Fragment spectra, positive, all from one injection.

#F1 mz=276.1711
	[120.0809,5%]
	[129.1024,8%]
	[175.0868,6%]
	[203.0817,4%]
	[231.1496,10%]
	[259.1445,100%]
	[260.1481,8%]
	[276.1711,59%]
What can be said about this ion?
Ion C15H22N3O2+, likely [M+H]+ of C15H21N3O2; structure open. Class: Carboxylic acids and derivatives. (p = 0.72). RT 0.6 min.
Peak formulas, by exact mass: m/z 276.1711 C15H22N3O2+ (precursor) | m/z 259.1445 C15H19N2O2+ (loss of NH3) | m/z 231.1496 C14H19N2O+ (loss of CH3NO) | m/z 203.0817 C11H11N2O2+ (loss of C4H11N) | m/z 175.0868 C10H11N2O+ | m/z 129.1024 C6H13N2O+ | m/z 120.0809 C8H10N+
Candidates for C15H21N3O2 [M+H]+, with the chance of each: 3-(4-aminobutyl)-6-benzylpiperazine-2,5-dione, NCCCCC1NC(=O)C(Cc2ccccc2)NC1=O 0.30 | none of these 0.70

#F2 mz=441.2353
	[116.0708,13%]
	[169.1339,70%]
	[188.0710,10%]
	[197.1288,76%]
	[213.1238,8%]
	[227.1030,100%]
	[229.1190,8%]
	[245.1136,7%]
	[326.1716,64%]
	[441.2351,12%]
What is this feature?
Ion C20H33N4O7+, likely [M+H]+ of C20H32N4O7; structure open. Class: Polypeptides. (p = 0.98). RT 1.0 min.
Peak formulas, by exact mass: m/z 441.2351 C20H33N4O7+ (precursor) | m/z 326.1716 C15H24N3O5+ | m/z 245.1136 C10H17N2O5+ | m/z 229.1190 C10H17N2O4+ | m/z 227.1030 C10H15N2O4+ | m/z 213.1238 C10H17N2O3+ | m/z 197.1288 C10H17N2O2+ | m/z 188.0710 C11H10NO2+ | m/z 169.1339 C9H17N2O+ | m/z 116.0708 C5H10NO2+
Candidates for C20H32N4O7 [M+H]+, with the chance of each: CC(C)C(NC(=O)C1CCCN1)C(=O)NC(CCC(=O)O)C(=O)N1CCCC1C(=O)O (in silico) 0.22 | none of these 0.78

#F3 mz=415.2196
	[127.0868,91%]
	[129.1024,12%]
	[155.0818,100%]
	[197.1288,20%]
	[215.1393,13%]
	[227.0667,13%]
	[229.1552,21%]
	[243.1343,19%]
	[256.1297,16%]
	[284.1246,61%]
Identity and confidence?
Ion C18H31N4O7+, likely [M+H]+ of C18H30N4O7; structure open. Class: Polypeptides. (p = 0.99). RT 1.8 min.
Peak formulas, by exact mass: m/z 284.1246 C12H18N3O5+ | m/z 256.1297 C11H18N3O4+ | m/z 243.1343 C11H19N2O4+ | m/z 229.1552 C11H21N2O3+ | m/z 227.0667 C9H11N2O5+ | m/z 215.1393 C10H19N2O3+ | m/z 197.1288 C10H17N2O2+ | m/z 155.0818 C7H11N2O2+ | m/z 129.1024 C6H13N2O+ | m/z 127.0868 C6H11N2O+

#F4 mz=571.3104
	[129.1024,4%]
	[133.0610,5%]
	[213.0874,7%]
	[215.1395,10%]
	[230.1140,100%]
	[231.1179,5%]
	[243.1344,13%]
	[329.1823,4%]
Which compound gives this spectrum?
Ion C25H43N6O9+, likely [M+H]+ of C25H42N6O9; structure open. Class: Polypeptides. (p = 0.98). RT 1.8 min.
Peak formulas, by exact mass: m/z 230.1140 C9H16N3O4+ | m/z 215.1395 C10H19N2O3+ | m/z 133.0610 C4H9N2O3+ | m/z 129.1024 C6H13N2O+
Candidates for C25H42N6O9 [M+H]+, with the chance of each: CCC(C)C(NC(=O)C(N)CCC(=O)O)C(=O)NC(C(=O)N1CCCC1C(=O)NC(CC(N)=O)C(=O)O)C(C)C 0.49 | none of these 0.51

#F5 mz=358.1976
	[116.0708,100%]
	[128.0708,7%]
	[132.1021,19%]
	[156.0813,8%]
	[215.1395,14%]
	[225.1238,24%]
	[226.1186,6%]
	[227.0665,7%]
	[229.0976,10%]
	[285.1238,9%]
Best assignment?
Ion C16H28N3O6+, likely [M+H]+ of C16H27N3O6; structure open. Class: Carboxylic acids and derivatives. (p = 0.95). RT 2.0 min.
Peak formulas, by exact mass: m/z 229.0976 C13H13N2O2+ | m/z 227.0665 C9H11N2O5+ | m/z 226.1186 C10H16N3O3+ | m/z 225.1238 C11H17N2O3+ | m/z 215.1395 C10H19N2O3+ | m/z 156.0813 C11H10N+ | m/z 132.1021 C6H14NO2+ | m/z 128.0708 C6H10NO2+ | m/z 116.0708 C5H10NO2+
Candidates for C16H27N3O6 [M+H]+, with the chance of each: Glu-Ile-Pro, CCC(C)C(NC(=O)C(N)CCC(=O)O)C(=O)N1CCCC1C(=O)O 0.05 | Glu-Leu-Pro, CC(C)CC(NC(=O)C(N)CCC(=O)O)C(=O)N1CCCC1C(=O)O 0.05 | none of these 0.90

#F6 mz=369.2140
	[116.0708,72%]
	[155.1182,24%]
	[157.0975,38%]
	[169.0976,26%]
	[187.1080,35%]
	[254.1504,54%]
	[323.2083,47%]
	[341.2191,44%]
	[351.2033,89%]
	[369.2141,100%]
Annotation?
The ion is C17H29N4O5+. (p = 1.00). RT 2.4 min.
Peak formulas, by exact mass: m/z 369.2141 C17H29N4O5+ (precursor) | m/z 351.2033 C17H27N4O4+ (loss of H2O) | m/z 341.2191 C16H29N4O4+ (loss of CO) | m/z 323.2083 C16H27N4O3+ (loss of CH2O2) | m/z 254.1504 C12H20N3O3+ | m/z 187.1080 C8H15N2O3+ | m/z 169.0976 C8H13N2O2+ | m/z 157.0975 C7H13N2O2+ | m/z 155.1182 C8H15N2O+ | m/z 116.0708 C5H10NO2+

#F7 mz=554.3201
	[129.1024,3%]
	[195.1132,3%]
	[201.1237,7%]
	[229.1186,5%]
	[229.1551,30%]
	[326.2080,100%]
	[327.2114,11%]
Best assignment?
Ion C26H44N5O8+, likely [M+H]+ of C26H43N5O8; structure open. Class: Polypeptides. (p = 0.92). RT 3.1 min.
Peak formulas, by exact mass: m/z 326.2080 C16H28N3O4+ | m/z 229.1551 C11H21N2O3+ | m/z 229.1186 C10H17N2O4+ | m/z 201.1237 C9H17N2O3+
Candidates for C26H43N5O8 [M+H]+, with the chance of each: CCC(C)C(NC(=O)C1CCCN1C(=O)C1CCCN1C(=O)C(NC(=O)C(N)CC(=O)O)C(C)CC)C(=O)O (in silico) 0.08 | CCC(C)C(NC(=O)C(N)CC(=O)O)C(=O)N1CCCC1C(=O)N1CCCC1C(=O)NC(CC(C)C)C(=O)O (in silico) 0.03 | none of these 0.89

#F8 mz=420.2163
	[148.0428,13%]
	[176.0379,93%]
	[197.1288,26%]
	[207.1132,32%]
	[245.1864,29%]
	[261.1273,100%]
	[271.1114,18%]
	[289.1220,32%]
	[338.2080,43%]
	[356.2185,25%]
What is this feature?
Ion C18H34N3O6S+, likely [M+H]+ of C18H33N3O6S; structure open. Class: Polypeptides. (p = 0.98). RT 3.1 min.
Peak formulas, by exact mass: m/z 356.2185 C17H30N3O5+ (loss of CH4OS) | m/z 338.2080 C17H28N3O4+ (loss of CH6O2S) | m/z 289.1220 C12H21N2O4S+ | m/z 271.1114 C12H19N2O3S+ | m/z 261.1273 C11H21N2O3S+ | m/z 245.1864 C12H25N2O3+ | m/z 207.1132 C11H15N2O2+ | m/z 197.1288 C10H17N2O2+ | m/z 176.0379 C6H10NO3S+ | m/z 148.0428 C5H10NO2S+
Candidates for C18H33N3O6S [M+H]+, with the chance of each: CC(C)CC(NC(=O)C(CC(C)C)NC(=O)C(CCS(C)=O)NC=O)C(=O)O (in silico) 0.19 | CCC(C)C(NC(=O)C(CC(C)C)NC(=O)C(CCS(C)=O)NC=O)C(=O)O (in silico) 0.03 | none of these 0.78

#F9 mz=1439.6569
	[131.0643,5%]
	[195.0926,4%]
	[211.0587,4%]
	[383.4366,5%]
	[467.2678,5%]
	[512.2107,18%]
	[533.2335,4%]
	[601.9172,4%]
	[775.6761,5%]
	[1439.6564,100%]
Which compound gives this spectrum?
No confident match or formula. RT 3.2 min.

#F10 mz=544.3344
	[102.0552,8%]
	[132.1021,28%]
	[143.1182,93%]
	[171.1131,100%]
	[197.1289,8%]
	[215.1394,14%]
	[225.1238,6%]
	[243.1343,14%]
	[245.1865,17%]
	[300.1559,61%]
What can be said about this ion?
Ion C25H46N5O8+, likely [M+H]+ of C25H45N5O8; structure open. (p = 0.98). RT 3.6 min.
Peak formulas, by exact mass: m/z 300.1559 C13H22N3O5+ | m/z 245.1865 C12H25N2O3+ | m/z 243.1343 C11H19N2O4+ | m/z 225.1238 C11H17N2O3+ | m/z 215.1394 C10H19N2O3+ | m/z 197.1289 C10H17N2O2+ | m/z 171.1131 C8H15N2O2+ | m/z 143.1182 C7H15N2O+ | m/z 132.1021 C6H14NO2+ | m/z 102.0552 C4H8NO2+

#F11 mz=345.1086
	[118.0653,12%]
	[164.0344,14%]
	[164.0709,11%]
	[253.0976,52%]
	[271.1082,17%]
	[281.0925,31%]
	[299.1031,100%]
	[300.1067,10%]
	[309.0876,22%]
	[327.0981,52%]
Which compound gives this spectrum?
Ion C17H17N2O6+, likely [M+H]+ of C17H16N2O6; structure open. (p = 0.84). RT 3.7 min.
Peak formulas, by exact mass: m/z 327.0981 C17H15N2O5+ (loss of H2O) | m/z 309.0876 C17H13N2O4+ (loss of 2 H2O) | m/z 299.1031 C16H15N2O4+ (loss of CH2O2) | m/z 281.0925 C16H13N2O3+ (loss of CH2O2 + H2O) | m/z 271.1082 C15H15N2O3+ (loss of C2H2O3) | m/z 253.0976 C15H13N2O2+ (loss of C2H4O4) | m/z 164.0709 C9H10NO2+ | m/z 164.0344 C8H6NO3+ | m/z 118.0653 C8H8N+

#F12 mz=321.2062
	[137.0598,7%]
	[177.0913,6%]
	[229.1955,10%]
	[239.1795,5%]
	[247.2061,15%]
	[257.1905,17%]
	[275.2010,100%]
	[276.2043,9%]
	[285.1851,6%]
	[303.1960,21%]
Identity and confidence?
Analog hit: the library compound | CC(C(=O)O)=C1CCC2(C)CCC(O)C(C)C2C1=O | [M+H]+ | delta +54.0470 | +C4H6. That gives C19H28O4 ([M+H]+). The scaffold is a hypothesis. RT 4.6 min.
Peak formulas, by exact mass: m/z 303.1960 C19H27O3+ (loss of H2O) | m/z 285.1851 C19H25O2+ (loss of 2 H2O) | m/z 275.2010 C18H27O2+ (loss of CH2O2) | m/z 257.1905 C18H25O+ (loss of CH2O2 + H2O) | m/z 247.2061 C17H27O+ (loss of C2H2O3) | m/z 239.1795 C18H23+ (loss of CH6O4) | m/z 229.1955 C17H25+ (loss of C2H4O4)

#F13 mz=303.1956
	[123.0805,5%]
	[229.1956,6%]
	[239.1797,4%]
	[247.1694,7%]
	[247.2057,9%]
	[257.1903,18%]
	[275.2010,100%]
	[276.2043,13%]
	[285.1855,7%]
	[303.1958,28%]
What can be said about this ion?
The ion is C19H27O3+. (p = 1.00) Possibly an in-source product of F12. RT 4.7 min.
Peak formulas, by exact mass: m/z 303.1958 C19H27O3+ (precursor) | m/z 285.1855 C19H25O2+ (loss of H2O) | m/z 275.2010 C18H27O2+ (loss of CO) | m/z 257.1903 C18H25O+ (loss of CH2O2) | m/z 247.2057 C17H27O+ (loss of C2O2) | m/z 247.1694 C16H23O2+ (loss of C3H4O) | m/z 239.1797 C18H23+ (loss of CH2O2 + H2O) | m/z 229.1956 C17H25+ (loss of C2H2O3) | m/z 123.0805 C8H11O+

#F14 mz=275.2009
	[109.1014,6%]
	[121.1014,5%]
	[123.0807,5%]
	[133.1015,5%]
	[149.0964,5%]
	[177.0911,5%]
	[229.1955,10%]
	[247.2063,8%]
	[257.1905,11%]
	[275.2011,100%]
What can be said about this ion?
The ion is C18H27O2+. (p = 1.00). RT 4.7 min.
Peak formulas, by exact mass: m/z 275.2011 C18H27O2+ (precursor) | m/z 257.1905 C18H25O+ (loss of H2O) | m/z 247.2063 C17H27O+ (loss of CO) | m/z 229.1955 C17H25+ (loss of CH2O2) | m/z 177.0911 C11H13O2+ (loss of C7H14) | m/z 149.0964 C10H13O+ | m/z 133.1015 C10H13+ | m/z 123.0807 C8H11O+ | m/z 121.1014 C9H13+ | m/z 109.1014 C8H13+

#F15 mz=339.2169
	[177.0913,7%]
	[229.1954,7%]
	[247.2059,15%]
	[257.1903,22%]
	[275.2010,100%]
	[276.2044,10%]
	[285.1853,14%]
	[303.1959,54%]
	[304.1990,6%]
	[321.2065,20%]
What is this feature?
The ion is C19H31O5+. (p = 1.00). RT 4.7 min.
Peak formulas, by exact mass: m/z 321.2065 C19H29O4+ (loss of H2O) | m/z 303.1959 C19H27O3+ (loss of 2 H2O) | m/z 285.1853 C19H25O2+ (loss of 3 H2O) | m/z 275.2010 C18H27O2+ (loss of CH2O2 + H2O) | m/z 257.1903 C18H25O+ (loss of CH6O4) | m/z 247.2059 C17H27O+ (loss of C2H4O4) | m/z 229.1954 C17H25+ | m/z 177.0913 C11H13O2+

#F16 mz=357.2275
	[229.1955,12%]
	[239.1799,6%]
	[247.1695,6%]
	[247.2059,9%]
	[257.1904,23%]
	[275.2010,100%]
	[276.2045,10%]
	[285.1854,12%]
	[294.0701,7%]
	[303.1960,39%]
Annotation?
Ion C19H33O6+, likely [M+H]+ of C19H32O6; structure open. (p = 0.99). RT 4.7 min.
Peak formulas, by exact mass: m/z 303.1960 C19H27O3+ (loss of 3 H2O) | m/z 285.1854 C19H25O2+ (loss of H8O4) | m/z 275.2010 C18H27O2+ (loss of CH6O4) | m/z 257.1904 C18H25O+ | m/z 247.2059 C17H27O+ | m/z 247.1695 C16H23O2+ | m/z 239.1799 C18H23+ | m/z 229.1955 C17H25+

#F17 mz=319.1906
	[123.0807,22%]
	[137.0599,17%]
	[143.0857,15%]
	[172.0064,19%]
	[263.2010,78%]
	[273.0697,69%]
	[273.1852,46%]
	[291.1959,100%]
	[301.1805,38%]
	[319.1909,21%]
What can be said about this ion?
The ion is C19H27O4+. (p = 1.00). RT 4.7 min.
Peak formulas, by exact mass: m/z 319.1909 C19H27O4+ (precursor) | m/z 301.1805 C19H25O3+ (loss of H2O) | m/z 291.1959 C18H27O3+ (loss of CO) | m/z 273.1852 C18H25O2+ (loss of CH2O2) | m/z 263.2010 C17H27O2+ (loss of C2O2) | m/z 143.0857 C11H11+ | m/z 137.0599 C8H9O2+ | m/z 123.0807 C8H11O+

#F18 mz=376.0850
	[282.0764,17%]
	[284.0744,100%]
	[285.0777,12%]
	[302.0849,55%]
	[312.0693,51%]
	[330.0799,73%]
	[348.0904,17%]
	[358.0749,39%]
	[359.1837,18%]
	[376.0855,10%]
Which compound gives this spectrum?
Best ion formula, uncertain: C18H18NO6S+. (p = 0.84). RT 4.8 min.
Peak formulas, by exact mass: m/z 376.0855 C18H18NO6S+ (precursor) | m/z 358.0749 C18H16NO5S+ (loss of H2O) | m/z 348.0904 C17H18NO5S+ (loss of CO) | m/z 330.0799 C17H16NO4S+ (loss of CH2O2) | m/z 312.0693 C17H14NO3S+ (loss of CH2O2 + H2O) | m/z 302.0849 C16H16NO3S+ (loss of C2H2O3) | m/z 284.0744 C16H14NO2S+ (loss of C2H4O4) | m/z 282.0764 C16H12NO4+ (loss of C2H6O2S)

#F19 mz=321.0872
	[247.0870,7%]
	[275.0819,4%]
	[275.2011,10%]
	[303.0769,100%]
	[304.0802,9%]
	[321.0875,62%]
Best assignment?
Ion C18H13N2O4+, likely [M+H]+ of C18H12N2O4; structure open. (p = 0.96). RT 4.8 min.
Peak formulas, by exact mass: m/z 321.0875 C18H13N2O4+ (precursor) | m/z 303.0769 C18H11N2O3+ (loss of H2O) | m/z 275.0819 C17H11N2O2+ (loss of CH2O2) | m/z 247.0870 C16H11N2O+ (loss of C2H2O3)

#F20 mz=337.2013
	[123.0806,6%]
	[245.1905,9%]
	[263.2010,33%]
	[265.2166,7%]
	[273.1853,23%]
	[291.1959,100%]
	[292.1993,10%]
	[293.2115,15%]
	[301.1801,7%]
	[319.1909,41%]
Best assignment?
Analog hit: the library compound | CC(C(=O)O)=C1CCC2(C)CCC(O)C(C)C2C1=O | [M+H]+ | delta +70.0419 | +C4H6O. Ion C19H29O5+, neutral C19H28O5. The scaffold is a hypothesis. RT 4.8 min.
Peak formulas, by exact mass: m/z 319.1909 C19H27O4+ (loss of H2O) | m/z 301.1801 C19H25O3+ (loss of 2 H2O) | m/z 291.1959 C18H27O3+ (loss of CH2O2) | m/z 273.1853 C18H25O2+ (loss of CH2O2 + H2O) | m/z 263.2010 C17H27O2+ (loss of C2H2O3) | m/z 245.1905 C17H25O+ (loss of C2H4O4) | m/z 123.0806 C8H11O+

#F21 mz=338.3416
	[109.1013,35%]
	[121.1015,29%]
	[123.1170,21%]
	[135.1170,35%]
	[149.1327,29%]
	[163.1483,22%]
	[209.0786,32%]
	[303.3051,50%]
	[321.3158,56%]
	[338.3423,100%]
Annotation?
The ion is C22H44NO+. (p = 0.99). RT 8.5 min.
Peak formulas, by exact mass: m/z 338.3423 C22H44NO+ (precursor) | m/z 321.3158 C22H41O+ (loss of NH3) | m/z 303.3051 C22H39+ (loss of H2O + NH3) | m/z 163.1483 C12H19+ | m/z 149.1327 C11H17+ | m/z 135.1170 C10H15+ | m/z 123.1170 C9H15+ | m/z 121.1015 C9H13+ | m/z 109.1013 C8H13+

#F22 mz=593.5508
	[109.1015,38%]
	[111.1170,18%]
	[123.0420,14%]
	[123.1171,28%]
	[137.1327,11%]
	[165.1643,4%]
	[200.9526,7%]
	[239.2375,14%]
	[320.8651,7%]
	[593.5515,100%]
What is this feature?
The ion is C38H73O4+. (p = 0.99). RT 10.8 min.
Peak formulas, by exact mass: m/z 593.5515 C38H73O4+ (precursor) | m/z 239.2375 C16H31O+ | m/z 165.1643 C12H21+ | m/z 137.1327 C10H17+ | m/z 123.1171 C9H15+ | m/z 111.1170 C8H15+ | m/z 109.1015 C8H13+

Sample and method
Sample origin: Streptomyces sp.
MS platform: Q Exactive
Preparation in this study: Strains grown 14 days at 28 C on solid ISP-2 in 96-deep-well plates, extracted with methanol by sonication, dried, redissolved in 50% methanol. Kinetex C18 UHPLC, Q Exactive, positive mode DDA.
Extract: methanol
Medium: ISP-2 agar
Material: culture extract
Method: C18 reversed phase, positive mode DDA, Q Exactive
Time: 14 days
Dataset: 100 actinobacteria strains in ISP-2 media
